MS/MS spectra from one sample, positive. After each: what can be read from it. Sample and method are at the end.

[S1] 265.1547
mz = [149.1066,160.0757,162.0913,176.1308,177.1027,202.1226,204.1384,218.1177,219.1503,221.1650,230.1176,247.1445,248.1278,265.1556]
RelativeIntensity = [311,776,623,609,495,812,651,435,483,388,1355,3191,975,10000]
label = ["C9H13N2+","C10H10NO+","C10H12NO+","C11H16N2+•","C10H13N2O+ loss of C4H8O2","C13H16NO+ loss of CH5NO2","C13H18NO+ loss of CH3NO2","C13H16NO2+ loss of CH5NO","","C13H21N2O+ loss of CO2","C14H16NO2+ loss of H2O + NH3","C14H19N2O2+ loss of H2O","C14H18NO3+ loss of NH3","C14H21N2O3+ (precursor)"]
Identity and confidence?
The ion is C14H21N2O3+. tR 3.4 min.

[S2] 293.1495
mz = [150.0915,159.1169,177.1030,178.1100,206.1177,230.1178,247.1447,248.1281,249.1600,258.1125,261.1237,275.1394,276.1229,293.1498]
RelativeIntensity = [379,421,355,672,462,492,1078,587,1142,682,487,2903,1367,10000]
label = ["C9H12NO+","C12H15+","C10H13N2O+","C10H14N2O+•","C12H16NO2+ loss of C3H5NO2","C14H16NO2+ loss of CH5NO2","C14H19N2O2+ loss of CH2O2","C14H18NO3+ loss of CH3NO","C14H21N2O2+ loss of CO2","C15H16NO3+ loss of H2O + NH3","C14H17N2O3+ loss of CH4O","C15H19N2O3+ loss of H2O","C15H18NO4+ loss of NH3","C15H21N2O4+ (precursor)"]
Best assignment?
The ion is C15H21N2O4+. tR 3.5 min.
Ranked candidates for C15H20N2O4 [M+H]+: 8% Bripiodionen, CC(C)C1OC(=C2C(=O)C(CC(N)=O)N=C2O)C=CC1C; 4% Epiderstatin, CC1CC(C)C(O)=NC1=CC(=O)CC1CC(=O)N=C(O)C1; 88% none of these

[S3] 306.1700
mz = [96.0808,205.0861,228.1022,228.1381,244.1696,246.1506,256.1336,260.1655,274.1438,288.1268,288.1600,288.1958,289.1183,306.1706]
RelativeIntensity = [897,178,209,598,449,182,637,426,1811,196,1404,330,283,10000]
label = ["C6H10N+","C12H13O3+","C14H14NO2+ loss of C3H10O2","C15H18NO+ loss of C2H6O3","C16H22NO+ loss of CH2O3","","C16H18NO2+ loss of CH6O2","C16H22NO2+ loss of CH2O2","C16H20NO3+ loss of CH4O","","C17H22NO3+ loss of H2O","","","C17H24NO4+ (precursor)"]
Which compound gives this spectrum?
Ion C17H24NO4+, likely [M+H]+ of C17H23NO4; structure open. tR 3.5 min.

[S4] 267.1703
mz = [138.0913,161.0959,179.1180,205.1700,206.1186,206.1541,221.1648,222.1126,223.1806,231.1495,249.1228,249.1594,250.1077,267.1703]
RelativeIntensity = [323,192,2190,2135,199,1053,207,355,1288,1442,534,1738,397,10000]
label = ["C8H12NO+","C11H13O+","C10H15N2O+ loss of C4H8O2","C13H21N2+ loss of CH2O3","","C13H20NO+ loss of CH3NO2","C13H21N2O+ loss of CH2O2","C12H16NO3+ loss of C2H7N","C13H23N2O+ loss of CO2","C14H19N2O+ loss of 2 H2O","","C14H21N2O2+ loss of H2O","","C14H23N2O3+ (precursor)"]
What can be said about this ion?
The ion is C14H23N2O3+. tR 3.5 min.

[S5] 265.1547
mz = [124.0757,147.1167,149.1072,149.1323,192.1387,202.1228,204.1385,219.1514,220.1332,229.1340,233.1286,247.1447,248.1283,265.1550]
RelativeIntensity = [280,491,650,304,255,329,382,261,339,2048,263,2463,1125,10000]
label = ["C7H10NO+","C11H15+","C9H13N2+","C11H17+","C12H18NO+ loss of C2H3NO2","C13H16NO+ loss of CH5NO2","C13H18NO+ loss of CH3NO2","","C13H18NO2+ loss of CH3NO","C14H17N2O+ loss of 2 H2O","C13H17N2O2+ loss of CH4O","C14H19N2O2+ loss of H2O","C14H18NO3+ loss of NH3","C14H21N2O3+ (precursor)"]
What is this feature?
The ion is C14H21N2O3+. tR 3.5 min.

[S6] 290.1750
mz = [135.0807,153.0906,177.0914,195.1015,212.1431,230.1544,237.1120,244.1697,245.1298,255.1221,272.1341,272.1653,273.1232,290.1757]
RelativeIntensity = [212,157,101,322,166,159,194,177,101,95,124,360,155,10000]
label = ["C9H11O+","C9H13O2+","C11H13O2+","C11H15O3+ loss of C6H9N","C15H18N+ loss of C2H6O3","C15H20NO+ loss of C2H4O2","","C16H22NO+ loss of CH2O2","","","","C17H22NO2+ loss of H2O","","C17H24NO3+ (precursor)"]
Annotation?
The ion is C17H24NO3+. tR 3.6 min.

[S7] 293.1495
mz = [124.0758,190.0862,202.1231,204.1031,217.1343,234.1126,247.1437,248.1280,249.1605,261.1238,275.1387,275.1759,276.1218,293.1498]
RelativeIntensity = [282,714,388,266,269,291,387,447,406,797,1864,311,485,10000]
label = ["C7H10NO+","C11H12NO2+","C13H16NO+ loss of C2H5NO3","","C13H17N2O+ loss of C2H4O3","C13H16NO3+ loss of C2H5NO","C14H19N2O2+ loss of CH2O2","C14H18NO3+ loss of CH3NO","C14H21N2O2+ loss of CO2","C14H17N2O3+ loss of CH4O","C15H19N2O3+ loss of H2O","","","C15H21N2O4+ (precursor)"]
What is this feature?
The ion is C15H21N2O4+. tR 3.6 min.
Ranked candidates for C15H20N2O4 [M+H]+: 19% Epiderstatin, CC1CC(C)C(O)=NC1=CC(=O)CC1CC(=O)N=C(O)C1; 12% Bripiodionen, CC(C)C1OC(=C2C(=O)C(CC(N)=O)N=C2O)C=CC1C; 69% none of these

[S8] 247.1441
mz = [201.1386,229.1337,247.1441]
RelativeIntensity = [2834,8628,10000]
label = ["C13H17N2+ loss of CH2O2","C14H17N2O+ loss of H2O","C14H19N2O2+ (precursor)"]
Best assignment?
The ion is C14H19N2O2+. tR 3.6 min.

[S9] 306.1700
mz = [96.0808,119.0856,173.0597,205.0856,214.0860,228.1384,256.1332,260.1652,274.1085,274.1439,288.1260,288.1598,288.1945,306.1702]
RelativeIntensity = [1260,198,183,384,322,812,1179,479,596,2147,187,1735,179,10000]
label = ["C6H10N+","C9H11+","C11H9O2+","C12H13O3+","","C15H18NO+ loss of C2H6O3","C16H18NO2+ loss of CH6O2","C16H22NO2+ loss of CH2O2","","C16H20NO3+ loss of CH4O","","C17H22NO3+ loss of H2O","","C17H24NO4+ (precursor)"]
Best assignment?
Ion C17H24NO4+, likely [M+H]+ of C17H23NO4; structure open. tR 3.6 min.

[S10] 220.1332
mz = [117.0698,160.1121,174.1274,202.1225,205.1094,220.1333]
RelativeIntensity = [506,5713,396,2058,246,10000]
label = ["C9H9+","C11H14N+ loss of C2H4O2","C12H16N+ loss of CH2O2","C13H16NO+ loss of H2O","","C13H18NO2+ (precursor)"]
What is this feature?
The ion is C13H18NO2+. tR 3.6 min.
Ranked candidates for C13H17NO2 [M+H]+: 30% methyl (2S,5R)-5-benzylpyrrolidine-2-carboxylate, COC(=O)C1CCC(Cc2ccccc2)N1; 3% methyl 6-phenylpiperidine-2-carboxylate, COC(=O)C1CCCC(c2ccccc2)N1; 67% none of these

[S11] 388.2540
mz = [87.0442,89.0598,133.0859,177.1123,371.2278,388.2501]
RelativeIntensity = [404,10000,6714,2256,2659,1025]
label = ["C4H7O2+","C4H9O2+ from *CCOCCO","C6H13O3+ from *CCOCCOCCO","C8H17O4+ from *CCOCCOCCOCCO","C16H35O9+ loss of NH3","C16H38NO9+ (precursor)"]
Best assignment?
Best structure, with high confidence: Octaethylene glycol, OCCOCCOCCOCCOCCOCCOCCOCCO (C16H34O9, [M+NH4]+). Likely class: Organooxygen compounds. tR 3.6 min.
Ranked candidates for C16H34O9 [M+NH4]+: 90% Octaethylene glycol, OCCOCCOCCOCCOCCOCCOCCOCCO; 10% none of these

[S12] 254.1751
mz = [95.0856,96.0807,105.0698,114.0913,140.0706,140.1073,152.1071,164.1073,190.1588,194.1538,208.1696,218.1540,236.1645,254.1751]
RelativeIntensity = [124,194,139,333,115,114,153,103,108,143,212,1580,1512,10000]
label = ["C7H11+","C6H10N+","C8H9+","C6H12NO+","C7H10NO2+","C8H14NO+","C9H14NO+","C10H14NO+ loss of C4H10O2","C13H20N+ loss of CH2O2 + H2O","C12H20NO+ loss of C2H4O2","C13H22NO+ loss of CH2O2","C14H20NO+ loss of 2 H2O","C14H22NO2+ loss of H2O","C14H24NO3+ (precursor)"]
Which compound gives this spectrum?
Ion C14H24NO3+, likely [M+H]+ of C14H23NO3; structure open. tR 3.7 min.

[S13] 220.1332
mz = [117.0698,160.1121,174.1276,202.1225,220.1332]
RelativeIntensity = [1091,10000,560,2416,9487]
label = ["C9H9+","C11H14N+ loss of C2H4O2","C12H16N+ loss of CH2O2","C13H16NO+ loss of H2O","C13H18NO2+ (precursor)"]
Which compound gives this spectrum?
The ion is C13H18NO2+. tR 3.7 min.
Ranked candidates for C13H17NO2 [M+H]+: 30% methyl (2S,5R)-5-benzylpyrrolidine-2-carboxylate, COC(=O)C1CCC(Cc2ccccc2)N1; 3% methyl 6-phenylpiperidine-2-carboxylate, COC(=O)C1CCCC(c2ccccc2)N1; 67% none of these

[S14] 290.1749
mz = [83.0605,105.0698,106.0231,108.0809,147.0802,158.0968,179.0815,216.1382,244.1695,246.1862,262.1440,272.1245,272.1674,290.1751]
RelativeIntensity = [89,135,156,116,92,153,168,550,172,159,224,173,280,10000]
label = ["","C8H9+","","C7H10N+","C10H11O+","C11H12N+","","C14H18NO+ loss of C3H6O2","C16H22NO+ loss of CH2O2","C16H24NO+ loss of CO2","C15H20NO3+ loss of C2H4","","","C17H24NO3+ (precursor)"]
Best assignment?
The ion is C17H24NO3+. tR 3.8 min.

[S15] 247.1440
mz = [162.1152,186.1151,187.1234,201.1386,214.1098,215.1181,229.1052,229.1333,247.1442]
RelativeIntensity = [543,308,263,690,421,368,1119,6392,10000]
label = ["","","C12H15N2+ loss of C2H4O2","C13H17N2+ loss of CH2O2","","C13H15N2O+ loss of CH4O","","C14H17N2O+ loss of H2O","C14H19N2O2+ (precursor)"]
What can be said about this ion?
The ion is C14H19N2O2+. tR 3.8 min.

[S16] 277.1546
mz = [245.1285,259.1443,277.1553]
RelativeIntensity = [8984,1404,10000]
label = ["C14H17N2O2+ loss of CH4O","C15H19N2O2+ loss of H2O","C15H21N2O3+ (precursor)"]
Identity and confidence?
Tentative composition C15H21N2O3+. tR 3.9 min.
Ranked candidates for C15H20N2O3 [M+H]+: 18% COC12ONC(c3ccccc3O)C1N1CCC2CC1; 82% none of these

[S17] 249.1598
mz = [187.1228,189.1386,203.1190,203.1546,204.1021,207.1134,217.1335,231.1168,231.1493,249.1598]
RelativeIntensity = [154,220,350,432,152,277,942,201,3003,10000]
label = ["C12H15N2+ loss of C2H6O2","C12H17N2+ loss of C2H4O2","","C13H19N2+ loss of CH2O2","C12H14NO2+ loss of C2H7N","C11H15N2O2+ loss of C3H6","C13H17N2O+ loss of CH4O","","C14H19N2O+ loss of H2O","C14H21N2O2+ (precursor)"]
What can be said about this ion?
Ion C14H21N2O2+, likely [M+H]+ of C14H20N2O2; structure open. tR 4.0 min.

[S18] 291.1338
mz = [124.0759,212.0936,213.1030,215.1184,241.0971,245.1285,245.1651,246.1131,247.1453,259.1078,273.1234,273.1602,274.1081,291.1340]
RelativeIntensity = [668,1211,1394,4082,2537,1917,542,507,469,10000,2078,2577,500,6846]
label = ["C7H10NO+","C13H12N2O+•","C13H13N2O+ loss of C2H6O3","C13H15N2O+ loss of C2H4O3","C14H13N2O2+ loss of CH6O2","C14H17N2O2+ loss of CH2O2","","C14H16NO3+ loss of CH3NO","","C14H15N2O3+ loss of CH4O","C15H17N2O3+ loss of H2O","","C15H16NO4+ loss of NH3","C15H19N2O4+ (precursor)"]
What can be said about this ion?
Ion C15H19N2O4+, likely [M+H]+ of C15H18N2O4; structure open. tR 4.0 min.

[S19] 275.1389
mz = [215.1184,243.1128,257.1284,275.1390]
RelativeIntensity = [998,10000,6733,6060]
label = ["C13H15N2O+ loss of C2H4O2","C14H15N2O2+ loss of CH4O","C15H17N2O2+ loss of H2O","C15H19N2O3+ (precursor)"]
Which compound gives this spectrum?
The ion is C15H19N2O3+. tR 4.0 min.

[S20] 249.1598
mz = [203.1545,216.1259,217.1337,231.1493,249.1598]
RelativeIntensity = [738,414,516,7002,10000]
label = ["C13H19N2+ loss of CH2O2","","C13H17N2O+ loss of CH4O","C14H19N2O+ loss of H2O","C14H21N2O2+ (precursor)"]
Which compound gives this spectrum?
Ion C14H21N2O2+, likely [M+H]+ of C14H20N2O2; structure open. tR 4.1 min.

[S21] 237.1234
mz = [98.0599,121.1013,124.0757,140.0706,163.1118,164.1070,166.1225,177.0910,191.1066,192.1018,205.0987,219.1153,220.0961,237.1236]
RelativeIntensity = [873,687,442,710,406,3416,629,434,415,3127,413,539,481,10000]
label = ["C5H8NO+","C9H13+","C7H10NO+","C7H10NO2+ loss of C5H7NO","C11H15O+ loss of CH2N2O2","C10H14NO+ loss of C2H3NO2","C10H16NO+ loss of C2HNO2","C11H13O2+ loss of CH4N2O","","C11H14NO2+ loss of CH3NO","","","C12H14NO3+ loss of NH3","C12H17N2O3+ (precursor)"]
Annotation?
The ion is C12H17N2O3+. tR 4.1 min.

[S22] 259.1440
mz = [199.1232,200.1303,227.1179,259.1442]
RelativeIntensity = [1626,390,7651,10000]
label = ["C13H15N2+ loss of C2H4O2","","C14H15N2O+ loss of CH4O","C15H19N2O2+ (precursor)"]
What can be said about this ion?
Ion C15H19N2O2+, likely [M+H]+ of C15H18N2O2; structure open. tR 4.2 min.

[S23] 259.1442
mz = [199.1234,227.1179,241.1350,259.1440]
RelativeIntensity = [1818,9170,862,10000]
label = ["C13H15N2+ loss of C2H4O2","C14H15N2O+ loss of CH4O","","C15H19N2O2+ (precursor)"]
Which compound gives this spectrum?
Ion C15H19N2O2+, likely [M+H]+ of C15H18N2O2; structure open. tR 4.3 min.

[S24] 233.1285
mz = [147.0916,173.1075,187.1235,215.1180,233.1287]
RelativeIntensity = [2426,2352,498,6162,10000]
label = ["C9H11N2+ loss of C4H6O2","C11H13N2+ loss of C2H4O2","C12H15N2+ loss of CH2O2","C13H15N2O+ loss of H2O","C13H17N2O2+ (precursor)"]
Best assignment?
The ion is C13H17N2O2+. tR 4.3 min.

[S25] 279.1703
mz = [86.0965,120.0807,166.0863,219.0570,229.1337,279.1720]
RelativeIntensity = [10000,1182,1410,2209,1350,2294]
label = ["C5H12N+","C8H10N+","C9H12NO2+","","","C15H23N2O3+ (precursor)"]
What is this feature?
C15H22N2O3, [M+H]+: H-Leu-Phe-OH or an isomer (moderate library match). CC(C)CC(N)C(=O)NC(Cc1ccccc1)C(=O)O. Class: Organic acids and derivatives > Carboxylic acids and derivatives. tR 4.3 min.

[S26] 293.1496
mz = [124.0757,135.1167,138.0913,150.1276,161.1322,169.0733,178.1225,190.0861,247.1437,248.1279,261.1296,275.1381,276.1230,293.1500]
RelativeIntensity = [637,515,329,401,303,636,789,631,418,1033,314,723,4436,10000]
label = ["C7H10NO+","C10H15+","C8H12NO+","C10H16N+","C12H17+","C8H11NO3+•","C11H16NO+","C11H12NO2+","C14H19N2O2+ loss of CH2O2","C14H18NO3+ loss of CH3NO","","C15H19N2O3+ loss of H2O","C15H18NO4+ loss of NH3","C15H21N2O4+ (precursor)"]
What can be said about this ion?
Ion C15H21N2O4+, likely [M+H]+ of C15H20N2O4; structure open. tR 4.4 min.
Ranked candidates for C15H20N2O4 [M+H]+: 17% Bripiodionen, CC(C)C1OC(=C2C(=O)C(CC(N)=O)N=C2O)C=CC1C; 9% Epiderstatin, CC1CC(C)C(O)=NC1=CC(=O)CC1CC(=O)N=C(O)C1; 74% none of these

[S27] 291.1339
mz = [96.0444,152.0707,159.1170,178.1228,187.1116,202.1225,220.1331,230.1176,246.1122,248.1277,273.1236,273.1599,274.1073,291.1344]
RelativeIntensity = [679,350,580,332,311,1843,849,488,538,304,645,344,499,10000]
label = ["C5H6NO+","C8H10NO2+","C12H15+","C11H16NO+","C13H15O+","C13H16NO+ loss of C2H3NO3","C13H18NO2+ loss of C2HNO2","C14H16NO2+ loss of CH3NO2","C14H16NO3+ loss of CH3NO","C14H18NO3+ loss of HNCO","C15H17N2O3+ loss of H2O","","C15H16NO4+ loss of NH3","C15H19N2O4+ (precursor)"]
What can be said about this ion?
Ion C15H19N2O4+, likely [M+H]+ of C15H18N2O4; structure open. tR 4.4 min.

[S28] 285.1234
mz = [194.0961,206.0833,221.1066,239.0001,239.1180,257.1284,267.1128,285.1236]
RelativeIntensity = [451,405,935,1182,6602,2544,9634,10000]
label = ["C14H12N+ loss of C2H5NO3","","C15H13N2+ loss of CH2O2 + H2O","","C15H15N2O+ loss of CH2O2","C15H17N2O2+ loss of CO","C16H15N2O2+ loss of H2O","C16H17N2O3+ (precursor)"]
Identity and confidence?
Ion C16H17N2O3+, likely [M+H]+ of C16H16N2O3; structure open. tR 4.5 min.
Ranked candidates for C16H16N2O3 [M+H]+: 6% Fusarindole E, O=C(c1nccc2c1[nH]c1ccccc12)C(O)CCCO; 4% CC(O)CCc1nc(C(=O)O)cc2c1[nH]c1ccccc12 (in silico); 90% none of these

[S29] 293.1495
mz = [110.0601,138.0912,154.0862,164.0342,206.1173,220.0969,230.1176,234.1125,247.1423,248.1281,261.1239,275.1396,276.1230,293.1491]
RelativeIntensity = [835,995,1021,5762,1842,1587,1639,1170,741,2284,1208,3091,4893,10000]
label = ["C6H8NO+","C8H12NO+","C8H12NO2+","C8H6NO3+","C12H16NO2+ loss of C3H5NO2","C12H14NO3+ loss of C3H7NO","C14H16NO2+ loss of CH5NO2","C13H16NO3+ loss of C2H5NO","","C14H18NO3+ loss of CH3NO","C14H17N2O3+ loss of CH4O","C15H19N2O3+ loss of H2O","C15H18NO4+ loss of NH3","C15H21N2O4+ (precursor)"]
Annotation?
Ion C15H21N2O4+, likely [M+H]+ of C15H20N2O4; structure open. tR 4.5 min.
Ranked candidates for C15H20N2O4 [M+H]+: 18% Bripiodionen, CC(C)C1OC(=C2C(=O)C(CC(N)=O)N=C2O)C=CC1C; 5% Epiderstatin, CC1CC(C)C(O)=NC1=CC(=O)CC1CC(=O)N=C(O)C1; 4% CC1CC(C)C(=O)C(C(=N)CC2CC(=O)NC(=O)C2)C1=O; 73% none of these

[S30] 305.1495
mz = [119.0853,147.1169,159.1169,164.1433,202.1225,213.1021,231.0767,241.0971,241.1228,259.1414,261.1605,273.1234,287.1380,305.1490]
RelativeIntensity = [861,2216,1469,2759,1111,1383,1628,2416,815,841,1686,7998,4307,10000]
label = ["C9H11+","C11H15+","C12H15+","C11H18N+","C13H16NO+","C13H13N2O+ loss of C3H8O3","C12H11N2O3+ loss of C4H10O","C14H13N2O2+ loss of C2H8O2","","","C15H21N2O2+ loss of CO2","C15H17N2O3+ loss of CH4O","C16H19N2O3+ loss of H2O","C16H21N2O4+ (precursor)"]
Annotation?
Ion C16H21N2O4+, likely [M+H]+ of C16H20N2O4; structure open. tR 4.5 min.
Ranked candidates for C16H20N2O4 [M+H]+: 38% Tomaymycin, CC=C1CC2C(OC)Nc3cc(O)c(OC)cc3C(=O)N2C1; 62% none of these

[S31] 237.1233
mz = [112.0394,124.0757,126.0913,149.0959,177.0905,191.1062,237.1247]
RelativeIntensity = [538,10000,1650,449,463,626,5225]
label = ["C5H6NO2+","C7H10NO+","C7H12NO+","C10H13O+ loss of C2H4N2O2","C11H13O2+ loss of CH4N2O","","C12H17N2O3+ (precursor)"]
Identity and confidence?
Ion C12H17N2O3+, likely [M+H]+ of C12H16N2O3; structure open. tR 4.6 min.
Ranked candidates for C12H16N2O3 [M+H]+: 16% Cyclobarbital, CCC1(C2=CCCCC2)C(=O)NC(=O)NC1=O; 3% Hexobarbital, CN1C(=O)NC(=O)C(C)(C2=CCCCC2)C1=O; 81% none of these

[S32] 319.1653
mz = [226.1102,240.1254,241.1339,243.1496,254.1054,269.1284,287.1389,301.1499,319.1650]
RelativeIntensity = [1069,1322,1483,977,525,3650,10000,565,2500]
label = ["C14H14N2O+•","C15H16N2O+•","C15H17N2O+ loss of C2H6O3","C15H19N2O+ loss of C2H4O3","","C16H17N2O2+ loss of CH6O2","C16H19N2O3+ loss of CH4O","","C17H23N2O4+ (precursor)"]
Identity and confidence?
Tentative composition C17H23N2O4+. tR 4.7 min.

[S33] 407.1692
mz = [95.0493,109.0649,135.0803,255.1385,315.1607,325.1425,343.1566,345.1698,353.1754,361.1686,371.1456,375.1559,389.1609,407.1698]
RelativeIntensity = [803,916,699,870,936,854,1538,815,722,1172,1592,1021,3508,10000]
label = ["C6H7O+","C7H9O+","C9H11O+","C17H19O2+","","C20H21O4+ loss of CH6O4","","C20H25O5+ loss of CH2O3","","","","","C21H25O7+ loss of H2O","C21H27O8+ (precursor)"]
Identity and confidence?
The ion is C21H27O8+. tR 4.8 min.

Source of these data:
Source given for the study: environmental samples
MS platform: Q Exactive
Preparation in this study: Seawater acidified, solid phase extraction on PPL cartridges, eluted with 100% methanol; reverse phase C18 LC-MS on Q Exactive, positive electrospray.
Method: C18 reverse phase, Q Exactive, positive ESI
Setting: oxycline
Extract: solid phase extraction (PPL), methanol
Material: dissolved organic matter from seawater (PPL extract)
Study: Lab ETNP 2017 and 2018
Repository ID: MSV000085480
